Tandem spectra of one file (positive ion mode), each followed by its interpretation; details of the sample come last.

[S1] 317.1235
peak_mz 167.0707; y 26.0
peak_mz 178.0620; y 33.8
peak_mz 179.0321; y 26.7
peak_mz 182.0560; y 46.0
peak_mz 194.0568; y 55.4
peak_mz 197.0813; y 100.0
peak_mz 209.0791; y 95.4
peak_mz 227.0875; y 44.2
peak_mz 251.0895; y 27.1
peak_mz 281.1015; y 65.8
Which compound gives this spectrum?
Ion formula C14H21O8+; adduct and structure open. May be an in-source fragment. tR 1.9 min.
Fragment ions: 167.0707: C9H11O3+ | 178.0620: C10H10O3+• | 182.0560: C9H10O4+• | 194.0568: C10H10O4+• | 197.0813: C10H13O4+ | 251.0895: C13H15O5+ (loss of CH6O3) | 281.1015: C14H17O6+ (loss of 2 H2O)

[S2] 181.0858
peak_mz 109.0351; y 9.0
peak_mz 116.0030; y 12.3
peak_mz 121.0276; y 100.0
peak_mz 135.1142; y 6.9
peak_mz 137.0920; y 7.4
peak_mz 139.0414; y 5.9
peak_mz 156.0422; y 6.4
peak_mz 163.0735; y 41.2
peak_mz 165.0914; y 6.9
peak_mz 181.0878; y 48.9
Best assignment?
C10H13O3+; most likely C10H12O3 as [M+H]+. No structure assigned. tR 1.9 min.
Chance of each structure for C10H12O3 [M+H]+: 2-methyl-3,6,7,8-tetrahydro-2H-chromene-4,5-dione, CC1CC(=O)C2=C(CCCC2=O)O1, p=0.12 | Isopropylparaben, CC(C)OC(=O)c1ccc(O)cc1, p=0.07 | 3-methyl-4,4a,5,8a-tetrahydro-3H-isochromene-1,8-dione, CC1CC2CC=CC(=O)C2C(=O)O1, p=0.07 | Propylparaben, CCCOC(=O)c1ccc(O)cc1, p=0.03 | none of these, p=0.71
Fragment ions: 121.0276: C7H5O2+ (loss of C3H8O)

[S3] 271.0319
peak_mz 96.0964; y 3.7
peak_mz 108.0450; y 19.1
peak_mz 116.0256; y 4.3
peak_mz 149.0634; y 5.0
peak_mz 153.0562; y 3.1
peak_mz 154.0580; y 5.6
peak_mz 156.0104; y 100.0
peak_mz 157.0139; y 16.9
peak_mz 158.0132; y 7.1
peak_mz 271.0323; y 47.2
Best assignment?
Best structure, with high confidence: sulfamethizole, Cc1nnc(NS(=O)(=O)c2ccc(N)cc2)s1 (C9H10N4O2S2, [M+H]+). Likely class: Benzene and substituted derivatives. tR 2.1 min.
Chance of each structure for C9H10N4O2S2 [M+H]+: sulfamethizole, Cc1nnc(NS(=O)(=O)c2ccc(N)cc2)s1, p=0.92 | none of these, p=0.08
Fragment ions: 108.0450: C6H6NO+ | 156.0104: C6H6NO2S+ (*S(=O)(=O)c1ccc(N)cc1) | 271.0323: precursor

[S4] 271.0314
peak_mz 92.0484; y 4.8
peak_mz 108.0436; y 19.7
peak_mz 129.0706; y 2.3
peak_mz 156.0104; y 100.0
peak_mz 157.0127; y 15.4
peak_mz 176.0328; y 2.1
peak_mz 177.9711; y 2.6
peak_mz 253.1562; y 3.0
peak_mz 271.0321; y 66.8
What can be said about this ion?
Level 2: sulfamethizole | C9H10N4O2S2 | [M+H]+ | Cc1nnc(NS(=O)(=O)c2ccc(N)cc2)s1. Class: Benzenoids > Benzene and substituted derivatives. tR 2.1 min.
Fragment ions: 92.0484: C6H6N+ (*c1ccc(N)cc1) | 108.0436: C6H6NO+ | 156.0104: C6H6NO2S+ (*S(=O)(=O)c1ccc(N)cc1) | 271.0321: precursor

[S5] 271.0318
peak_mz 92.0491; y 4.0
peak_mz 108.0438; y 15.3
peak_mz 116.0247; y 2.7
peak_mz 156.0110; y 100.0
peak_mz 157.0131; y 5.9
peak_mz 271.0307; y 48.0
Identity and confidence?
[M+H]+, C9H10N4O2S2, c1(N)ccc(S(=O)(=O)Nc2nnc(C)s2)cc1, sulfamethizole [level 2]. (Benzene and substituted derivatives). tR 2.1 min.
Fragment ions: 92.0491: C6H6N+ (*c1ccc(N)cc1) | 108.0438: C6H6NO+ | 156.0110: C6H6NO2S+ (*S(=O)(=O)c1ccc(N)cc1) | 271.0307: precursor

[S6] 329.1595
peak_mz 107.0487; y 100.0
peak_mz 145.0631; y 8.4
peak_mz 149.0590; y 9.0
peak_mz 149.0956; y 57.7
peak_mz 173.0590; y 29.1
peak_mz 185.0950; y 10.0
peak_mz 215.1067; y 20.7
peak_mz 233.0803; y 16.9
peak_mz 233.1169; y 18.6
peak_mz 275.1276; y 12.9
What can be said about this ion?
C16H25O7+; most likely C16H24O7 as [M+H]+. No structure assigned. tR 2.3 min.
Chance of each structure for C16H24O7 [M+H]+: Rhododendrin, CC(CCc1ccc(O)cc1)OC1OC(CO)C(O)C(O)C1O, p=0.47 | CC(O)CCc1ccc(OC2OC(CO)C(O)C(O)C2O)cc1, p=0.10 | none of these, p=0.43
Fragment ions: 107.0487: C7H7O+ | 149.0590: C9H9O2+ | 149.0956: C10H13O+ | 173.0590: C11H9O2+ | 185.0950: C13H13O+ | 215.1067: C14H15O2+ | 233.0803: C13H13O4+ (loss of C3H12O3) | 233.1169: C14H17O3+ (loss of C2H8O4) | 275.1276: C16H19O4+ (loss of 3 H2O)

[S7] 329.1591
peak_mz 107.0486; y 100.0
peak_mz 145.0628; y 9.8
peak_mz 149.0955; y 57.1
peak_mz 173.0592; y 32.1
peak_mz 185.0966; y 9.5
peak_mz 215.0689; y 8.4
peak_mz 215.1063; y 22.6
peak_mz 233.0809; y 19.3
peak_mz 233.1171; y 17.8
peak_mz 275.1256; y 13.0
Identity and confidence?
C16H25O7+; most likely C16H24O7 as [M+H]+. No structure assigned. tR 2.3 min.
Chance of each structure for C16H24O7 [M+H]+: Rhododendrin, CC(CCc1ccc(O)cc1)OC1OC(CO)C(O)C(O)C1O, p=0.47 | CC(O)CCc1ccc(OC2OC(CO)C(O)C(O)C2O)cc1, p=0.10 | none of these, p=0.43
Fragment ions: 107.0486: C7H7O+ | 149.0955: C10H13O+ | 173.0592: C11H9O2+ | 185.0966: C13H13O+ | 215.0689: C13H11O3+ | 215.1063: C14H15O2+ | 233.0809: C13H13O4+ (loss of C3H12O3) | 233.1171: C14H17O3+ (loss of C2H8O4) | 275.1256: C16H19O4+ (loss of 3 H2O)

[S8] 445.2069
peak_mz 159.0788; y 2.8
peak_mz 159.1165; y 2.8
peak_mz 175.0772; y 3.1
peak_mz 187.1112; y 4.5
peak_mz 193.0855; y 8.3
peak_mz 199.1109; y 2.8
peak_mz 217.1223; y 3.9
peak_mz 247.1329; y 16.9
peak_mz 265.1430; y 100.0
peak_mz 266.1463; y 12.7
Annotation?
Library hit: CC(C=CC1(O)C2(C)COC1(C)CC(OC1OC(CO)C(O)C(O)C1O)C2)=CC(=O)O; C21H32O10; [M+H]+. Regioisomers cannot be ruled out by MS2. (Lipids and lipid-like molecules > Prenol lipids). tR 2.3 min.
Fragment ions: 187.1112: C13H15O+ | 193.0855: C11H13O3+ | 199.1109: C14H15O+ | 217.1223: C14H17O2+ | 247.1329: C15H19O3+ | 265.1430: C15H21O4+

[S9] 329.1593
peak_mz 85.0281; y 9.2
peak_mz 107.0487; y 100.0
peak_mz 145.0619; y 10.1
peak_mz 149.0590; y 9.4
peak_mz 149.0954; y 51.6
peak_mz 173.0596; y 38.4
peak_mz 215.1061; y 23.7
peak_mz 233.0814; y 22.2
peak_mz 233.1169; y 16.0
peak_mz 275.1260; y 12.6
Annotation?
C16H25O7+; most likely C16H24O7 as [M+H]+. No structure assigned. tR 2.3 min.
Chance of each structure for C16H24O7 [M+H]+: Rhododendrin, CC(CCc1ccc(O)cc1)OC1OC(CO)C(O)C(O)C1O, p=0.47 | CC(O)CCc1ccc(OC2OC(CO)C(O)C(O)C2O)cc1, p=0.10 | none of these, p=0.43
Fragment ions: 85.0281: C4H5O2+ | 107.0487: C7H7O+ | 149.0590: C9H9O2+ | 149.0954: C10H13O+ | 173.0596: C11H9O2+ | 215.1061: C14H15O2+ | 233.0814: C13H13O4+ (loss of C3H12O3) | 233.1169: C14H17O3+ (loss of C2H8O4) | 275.1260: C16H19O4+ (loss of 3 H2O)

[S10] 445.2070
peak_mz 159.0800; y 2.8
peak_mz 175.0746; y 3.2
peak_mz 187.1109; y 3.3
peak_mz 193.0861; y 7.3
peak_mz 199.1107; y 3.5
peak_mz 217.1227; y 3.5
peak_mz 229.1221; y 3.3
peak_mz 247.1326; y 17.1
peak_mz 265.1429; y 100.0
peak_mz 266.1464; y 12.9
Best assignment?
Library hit: CC(C=CC1(O)C2(C)COC1(C)CC(OC1OC(CO)C(O)C(O)C1O)C2)=CC(=O)O; C21H32O10; [M+H]+. Stereochemistry is not determined. Compound class: Lipids and lipid-like molecules / Prenol lipids. tR 2.3 min.
Fragment ions: 187.1109: C13H15O+ | 193.0861: C11H13O3+ | 199.1107: C14H15O+ | 217.1227: C14H17O2+ | 229.1221: C15H17O2+ | 247.1326: C15H19O3+ | 265.1429: C15H21O4+

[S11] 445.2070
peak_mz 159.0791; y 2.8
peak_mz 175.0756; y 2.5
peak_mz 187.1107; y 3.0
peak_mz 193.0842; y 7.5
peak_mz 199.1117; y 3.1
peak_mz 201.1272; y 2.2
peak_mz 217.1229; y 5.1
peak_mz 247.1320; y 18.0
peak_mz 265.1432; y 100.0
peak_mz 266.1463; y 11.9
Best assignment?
Level 2: C21H32O10 | [M+H]+ | CC(C=CC1(O)C2(C)COC1(C)CC(OC1OC(CO)C(O)C(O)C1O)C2)=CC(=O)O No standard was run, so an isomer is possible. Compound class: Lipids and lipid-like molecules > Prenol lipids. tR 2.3 min.
Fragment ions: 187.1107: C13H15O+ | 199.1117: C14H15O+ | 217.1229: C14H17O2+ | 247.1320: C15H19O3+ | 265.1432: C15H21O4+

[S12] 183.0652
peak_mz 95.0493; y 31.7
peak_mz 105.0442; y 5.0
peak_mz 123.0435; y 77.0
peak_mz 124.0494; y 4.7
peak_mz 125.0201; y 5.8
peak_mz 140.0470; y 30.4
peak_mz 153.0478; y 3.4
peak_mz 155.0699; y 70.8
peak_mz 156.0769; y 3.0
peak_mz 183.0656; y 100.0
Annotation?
Neutral formula C9H10O4 ([M+H]+); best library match Syringaldehyde, SMILES COc1cc(C=O)cc(OC)c1O. Regioisomers cannot be ruled out by MS2. (Benzenoids > Phenols). tR 2.4 min.
Fragment ions: 95.0493: C6H7O+ (loss of C3H4O3) | 123.0435: C7H7O2+ (loss of C2H4O2) | 140.0470: C7H8O3+• | 155.0699: C8H11O3+ (loss of CO) | 183.0656: precursor
